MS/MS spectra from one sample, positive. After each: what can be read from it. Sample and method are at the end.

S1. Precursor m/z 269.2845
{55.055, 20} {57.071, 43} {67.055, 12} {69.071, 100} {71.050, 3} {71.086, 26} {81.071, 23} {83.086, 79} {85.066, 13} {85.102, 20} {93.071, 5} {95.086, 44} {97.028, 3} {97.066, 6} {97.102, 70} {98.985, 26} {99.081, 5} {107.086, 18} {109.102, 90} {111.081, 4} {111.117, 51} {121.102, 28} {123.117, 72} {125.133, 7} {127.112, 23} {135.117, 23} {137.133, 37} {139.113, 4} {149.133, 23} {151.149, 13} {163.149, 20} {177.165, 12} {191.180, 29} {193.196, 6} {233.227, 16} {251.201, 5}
C18H37O+; most likely C18H36O as [M+H]+. No structure assigned. (p = 0.92). Retention time: 18.3 min.
Peak formulas, by exact mass: 55.055: C4H7+ | 57.071: C4H9+ | 67.055: C5H7+ | 69.071: C5H9+ | 71.086: C5H11+ | 81.071: C6H9+ | 83.086: C6H11+ | 85.066: C5H9O+ | 85.102: C6H13+ | 95.086: C7H11+ | 97.102: C7H13+ | 99.081: C6H11O+ | 109.102: C8H13+ | 111.117: C8H15+ | 123.117: C9H15+ | 125.133: C9H17+ | 127.112: C8H15O+ | 137.133: C10H17+

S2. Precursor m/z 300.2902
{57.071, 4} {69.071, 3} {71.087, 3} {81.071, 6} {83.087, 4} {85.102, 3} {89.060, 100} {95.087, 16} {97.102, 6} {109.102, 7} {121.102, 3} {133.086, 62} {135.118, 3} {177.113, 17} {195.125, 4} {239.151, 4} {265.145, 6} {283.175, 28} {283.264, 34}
Ion formula C18H38NO2+; adduct and structure open. (p = 1.00). Retention time: 18.4 min.
Peak formulas, by exact mass: 57.071: C4H9+ | 81.071: C6H9+ | 83.087: C6H11+ | 95.087: C7H11+ | 97.102: C7H13+ | 109.102: C8H13+ | 283.264: C18H35O2+ (loss of NH3)

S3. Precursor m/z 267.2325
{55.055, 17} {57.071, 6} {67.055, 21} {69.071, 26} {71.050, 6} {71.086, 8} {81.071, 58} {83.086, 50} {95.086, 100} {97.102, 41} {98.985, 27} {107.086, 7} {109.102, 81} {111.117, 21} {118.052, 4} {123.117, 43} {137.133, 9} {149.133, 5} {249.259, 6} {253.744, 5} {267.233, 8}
Ion formula C17H31O2+; adduct and structure open. (p = 0.98). Retention time: 18.2 min.
Peak formulas, by exact mass: 55.055: C4H7+ | 57.071: C4H9+ | 67.055: C5H7+ | 69.071: C5H9+ | 71.050: C4H7O+ | 71.086: C5H11+ | 81.071: C6H9+ | 83.086: C6H11+ | 95.086: C7H11+ | 97.102: C7H13+ | 107.086: C8H11+ | 109.102: C8H13+ | 111.117: C8H15+ | 123.117: C9H15+ | 137.133: C10H17+ | 149.133: C11H17+ | 267.233: C17H31O2+ (precursor)

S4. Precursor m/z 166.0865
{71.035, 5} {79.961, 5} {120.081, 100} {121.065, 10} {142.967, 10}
C9H12NO2+; most likely C9H11NO2 as [M+H]+. No structure assigned. (p = 0.98). Retention time: 18.2 min.
Ranked candidates for C9H11NO2 [M+H]+: Phenylalanine, NC(Cc1ccccc1)C(=O)O: 30% | something else: 70%
Peak formulas, by exact mass: 120.081: C8H10N+ (loss of CH2O2) | 121.065: C8H9O+ (loss of CH3NO)

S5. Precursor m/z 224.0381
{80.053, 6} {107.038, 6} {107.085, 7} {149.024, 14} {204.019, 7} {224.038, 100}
No confident match or formula. Retention time: 18.8 min.

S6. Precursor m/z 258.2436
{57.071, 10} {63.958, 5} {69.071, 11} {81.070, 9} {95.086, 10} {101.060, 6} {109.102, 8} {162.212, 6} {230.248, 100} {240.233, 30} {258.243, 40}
Ion formula C15H32NO2+; adduct and structure open. (p = 1.00). Retention time: 17.7 min.
Peak formulas, by exact mass: 57.071: C4H9+ | 69.071: C5H9+ | 81.070: C6H9+ | 95.086: C7H11+ | 101.060: C5H9O2+ | 109.102: C8H13+ | 230.248: C14H32NO+ (loss of CO) | 240.233: C15H30NO+ (loss of H2O) | 258.243: C15H32NO2+ (precursor)

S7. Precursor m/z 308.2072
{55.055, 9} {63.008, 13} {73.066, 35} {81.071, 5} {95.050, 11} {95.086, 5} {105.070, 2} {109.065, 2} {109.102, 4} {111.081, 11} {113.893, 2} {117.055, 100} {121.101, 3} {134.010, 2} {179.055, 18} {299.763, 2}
C14H30NO6+; most likely C14H26O6 as [M+NH4]+. No structure assigned. (p = 0.97). Retention time: 17.5 min.
Ranked candidates for C14H26O6 [M+NH4]+: CC(OC(=O)OC(C)(C)C)C(C)OC(=O)OC(C)(C)C: 11% | CC(C)(C)OC(=O)OCCCCOC(=O)OC(C)(C)C (in silico): 8% | butan-2-yl 3-butan-2-yloxycarbonyloxybutan-2-yl carbonate, CCC(C)OC(=O)OC(C)C(C)OC(=O)OC(C)CC: 4% | something else: 77%
Peak formulas, by exact mass: 55.055: C4H7+ | 63.008: CH3O3+ | 73.066: C4H9O+ | 81.071: C6H9+ | 95.050: C6H7O+ | 95.086: C7H11+ | 111.081: C7H11O+ | 117.055: C5H9O3+ | 179.055: C6H11O6+

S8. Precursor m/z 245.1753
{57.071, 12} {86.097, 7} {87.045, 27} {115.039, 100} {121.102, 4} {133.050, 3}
C13H25O4+; most likely C13H24O4 as [M+H]+. No structure assigned. Class: Fatty Acyls. (p = 0.81). Retention time: 17.5 min.
Peak formulas, by exact mass: 57.071: C4H9+ | 87.045: C4H7O2+ | 115.039: C5H7O3+

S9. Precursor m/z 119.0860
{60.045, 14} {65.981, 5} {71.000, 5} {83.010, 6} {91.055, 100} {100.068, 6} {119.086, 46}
Ion formula C9H11+; adduct and structure open. (p = 0.99). Retention time: 18.6 min.
Peak formulas, by exact mass: 91.055: C7H7+ (loss of C2H4) | 119.086: C9H11+ (precursor)

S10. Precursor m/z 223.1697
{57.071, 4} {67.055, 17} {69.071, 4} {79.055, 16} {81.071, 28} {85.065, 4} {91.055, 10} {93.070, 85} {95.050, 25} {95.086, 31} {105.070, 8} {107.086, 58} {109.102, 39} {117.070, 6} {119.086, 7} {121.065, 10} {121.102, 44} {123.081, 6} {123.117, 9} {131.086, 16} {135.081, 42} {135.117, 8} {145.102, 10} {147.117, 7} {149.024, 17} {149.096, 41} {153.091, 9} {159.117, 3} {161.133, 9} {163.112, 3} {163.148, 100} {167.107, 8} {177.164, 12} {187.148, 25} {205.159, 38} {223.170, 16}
Ion formula C14H23O2+; adduct and structure open. (p = 1.00). Retention time: 17.6 min.
Peak formulas, by exact mass: 67.055: C5H7+ | 79.055: C6H7+ | 81.071: C6H9+ | 91.055: C7H7+ | 93.070: C7H9+ | 95.050: C6H7O+ | 95.086: C7H11+ | 105.070: C8H9+ | 107.086: C8H11+ | 109.102: C8H13+ | 117.070: C9H9+ | 119.086: C9H11+ | 121.065: C8H9O+ | 121.102: C9H13+ | 123.081: C8H11O+ | 123.117: C9H15+ | 135.081: C9H11O+ (loss of C5H12O) | 135.117: C10H15+ (loss of C4H8O2) | 145.102: C11H13+ (loss of C3H10O2) | 147.117: C11H15+ (loss of C3H8O2) | 149.096: C10H13O+ (loss of C4H10O) | 153.091: C9H13O2+ (loss of C5H10) | 161.133: C12H17+ (loss of C2H6O2) | 163.148: C12H19+ (loss of C2H4O2) | 167.107: C10H15O2+ (loss of C4H8) | 177.164: C13H21+ (loss of CH2O2) | 187.148: C14H19+ (loss of 2 H2O) | 205.159: C14H21O+ (loss of H2O) | 223.170: C14H23O2+ (precursor)

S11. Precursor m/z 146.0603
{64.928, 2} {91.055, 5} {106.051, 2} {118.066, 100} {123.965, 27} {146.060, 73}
Ion formula C9H8NO+; adduct and structure open. (p = 1.00). Retention time: 17.8 min.
Peak formulas, by exact mass: 91.055: C7H7+ (loss of C2HNO) | 118.066: C8H8N+ (loss of CO) | 146.060: C9H8NO+ (precursor)

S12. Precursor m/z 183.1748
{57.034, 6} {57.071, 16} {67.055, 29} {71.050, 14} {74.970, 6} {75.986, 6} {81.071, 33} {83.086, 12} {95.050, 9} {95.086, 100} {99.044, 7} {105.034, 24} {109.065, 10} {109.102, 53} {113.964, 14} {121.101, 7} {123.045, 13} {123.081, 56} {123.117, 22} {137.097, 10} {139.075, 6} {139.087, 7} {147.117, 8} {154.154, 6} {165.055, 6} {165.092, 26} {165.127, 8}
C12H23O+; most likely C12H22O as [M+H]+. No structure assigned. (p = 0.91). Retention time: 17.5 min.
Peak formulas, by exact mass: 57.034: C3H5O+ | 57.071: C4H9+ | 67.055: C5H7+ | 71.050: C4H7O+ | 81.071: C6H9+ | 83.086: C6H11+ | 95.086: C7H11+ (loss of C5H12O) | 109.102: C8H13+ (loss of C4H10O) | 121.101: C9H13+ (loss of C3H10O) | 123.117: C9H15+ (loss of C3H8O)

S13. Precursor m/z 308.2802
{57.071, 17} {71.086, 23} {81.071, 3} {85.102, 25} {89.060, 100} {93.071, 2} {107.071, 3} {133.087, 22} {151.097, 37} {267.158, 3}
C16H38NO4+; most likely C16H34O4 as [M+NH4]+. No structure assigned. Class: Organooxygen compounds. (p = 0.96). Retention time: 17.6 min.
Ranked candidates for C16H34O4 [M+NH4]+: 2-[2-(2-decoxyethoxy)ethoxy]ethanol, CCCCCCCCCCOCCOCCOCCO: 49% | 2-[2-[2-(8-methylnonoxy)ethoxy]ethoxy]ethanol, CC(C)CCCCCCCOCCOCCOCCO: 14% | 2-[2-[2-(3-methylnonoxy)ethoxy]ethoxy]ethanol, CCCCCCC(C)CCOCCOCCOCCO: 6% | 2-[2-[2-(7-methylnonoxy)ethoxy]ethoxy]ethanol, CCC(C)CCCCCCOCCOCCOCCO: 4% | something else: 27%
Peak formulas, by exact mass: 57.071: C4H9+ | 71.086: C5H11+ | 85.102: C6H13+ | 151.097: C6H15O4+

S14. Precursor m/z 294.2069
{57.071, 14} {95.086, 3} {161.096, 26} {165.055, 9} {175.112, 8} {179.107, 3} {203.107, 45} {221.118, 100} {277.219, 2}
Ion formula C17H28NO3+; adduct and structure open. Class: Benzene and substituted derivatives. (p = 1.00). Retention time: 17.6 min.
Peak formulas, by exact mass: 57.071: C4H9+ | 161.096: C11H13O+ | 165.055: C9H9O3+ | 175.112: C12H15O+ | 221.118: C13H17O3+ (loss of C4H11N)

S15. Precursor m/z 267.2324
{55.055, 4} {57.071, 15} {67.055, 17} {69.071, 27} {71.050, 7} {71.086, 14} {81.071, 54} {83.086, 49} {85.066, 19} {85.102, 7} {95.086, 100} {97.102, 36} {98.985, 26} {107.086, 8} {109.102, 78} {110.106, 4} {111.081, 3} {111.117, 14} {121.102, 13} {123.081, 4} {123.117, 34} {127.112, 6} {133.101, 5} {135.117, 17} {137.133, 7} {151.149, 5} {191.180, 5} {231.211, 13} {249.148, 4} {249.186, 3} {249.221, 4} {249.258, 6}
Ion formula C17H31O2+; adduct and structure open. (p = 0.98). Retention time: 17.8 min.
Peak formulas, by exact mass: 57.071: C4H9+ | 67.055: C5H7+ | 69.071: C5H9+ | 71.050: C4H7O+ | 71.086: C5H11+ | 81.071: C6H9+ | 83.086: C6H11+ | 85.066: C5H9O+ | 85.102: C6H13+ | 95.086: C7H11+ | 97.102: C7H13+ | 107.086: C8H11+ | 109.102: C8H13+ | 111.117: C8H15+ | 121.102: C9H13+ | 123.117: C9H15+ | 127.112: C8H15O+ | 133.101: C10H13+ | 135.117: C10H15+ | 137.133: C10H17+ | 151.149: C11H19+ | 191.180: C14H23+ (loss of C3H8O2) | 231.211: C17H27+ (loss of 2 H2O)

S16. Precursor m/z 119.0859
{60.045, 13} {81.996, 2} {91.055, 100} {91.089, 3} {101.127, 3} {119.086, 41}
Ion formula C9H11+; adduct and structure open. (p = 1.00). Retention time: 17.8 min.
Peak formulas, by exact mass: 91.055: C7H7+ (loss of C2H4) | 119.086: C9H11+ (precursor)

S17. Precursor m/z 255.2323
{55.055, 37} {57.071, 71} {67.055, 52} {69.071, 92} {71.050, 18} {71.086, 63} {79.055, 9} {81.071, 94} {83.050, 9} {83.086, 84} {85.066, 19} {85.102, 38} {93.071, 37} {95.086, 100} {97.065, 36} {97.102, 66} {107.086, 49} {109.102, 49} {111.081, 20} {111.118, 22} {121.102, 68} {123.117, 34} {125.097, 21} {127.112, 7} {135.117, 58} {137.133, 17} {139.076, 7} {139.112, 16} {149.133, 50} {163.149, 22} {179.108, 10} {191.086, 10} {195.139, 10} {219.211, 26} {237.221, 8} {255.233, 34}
Ion formula C16H31O2+; adduct and structure open. (p = 1.00). Retention time: 17.6 min.
Peak formulas, by exact mass: 55.055: C4H7+ | 57.071: C4H9+ | 67.055: C5H7+ | 69.071: C5H9+ | 71.050: C4H7O+ | 71.086: C5H11+ | 79.055: C6H7+ | 81.071: C6H9+ | 83.050: C5H7O+ | 83.086: C6H11+ | 85.066: C5H9O+ | 85.102: C6H13+ | 93.071: C7H9+ | 95.086: C7H11+ | 97.065: C6H9O+ | 97.102: C7H13+ | 107.086: C8H11+ | 109.102: C8H13+ | 111.081: C7H11O+ | 111.118: C8H15+ | 121.102: C9H13+ | 123.117: C9H15+ | 125.097: C8H13O+ | 127.112: C8H15O+ | 135.117: C10H15+ | 137.133: C10H17+ | 139.112: C9H15O+ | 219.211: C16H27+ (loss of 2 H2O) | 237.221: C16H29O+ (loss of H2O) | 255.233: C16H31O2+ (precursor)

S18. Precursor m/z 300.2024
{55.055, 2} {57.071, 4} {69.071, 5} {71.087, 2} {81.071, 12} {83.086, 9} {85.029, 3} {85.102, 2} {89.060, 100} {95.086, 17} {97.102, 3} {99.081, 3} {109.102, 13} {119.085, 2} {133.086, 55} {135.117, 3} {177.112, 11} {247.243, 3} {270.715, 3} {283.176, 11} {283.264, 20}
C12H26O7, seen as [M+NH4]+; assigned to Hexaethylene glycol, OCCOCCOCCOCCOCCOCCO. Class: Organooxygen compounds. (p = 0.90). Retention time: 18.3 min.
Ranked candidates for C12H26O7 [M+NH4]+: Hexaethylene glycol, OCCOCCOCCOCCOCCOCCO: 90% | something else: 10%
Peak formulas, by exact mass: 57.071: C4H9+ | 69.071: C5H9+ | 81.071: C6H9+ | 83.086: C6H11+ | 89.060: C4H9O2+ from *CCOCCO | 95.086: C7H11+ | 109.102: C8H13+ | 133.086: C6H13O3+ from *CCOCCOCCO | 283.176: C12H27O7+ (loss of NH3)

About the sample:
Species: Mus musculus
Instrument: Q-Exactive
Preparation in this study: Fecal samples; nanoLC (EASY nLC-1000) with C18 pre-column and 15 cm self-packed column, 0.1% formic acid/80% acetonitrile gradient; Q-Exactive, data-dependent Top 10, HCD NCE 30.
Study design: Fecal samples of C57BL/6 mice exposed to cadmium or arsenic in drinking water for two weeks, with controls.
Medium: drinking water
Strain: C57BL/6
Method: nanoLC Q-Exactive positive DDA
Material: feces
Time: 2 weeks exposure
Data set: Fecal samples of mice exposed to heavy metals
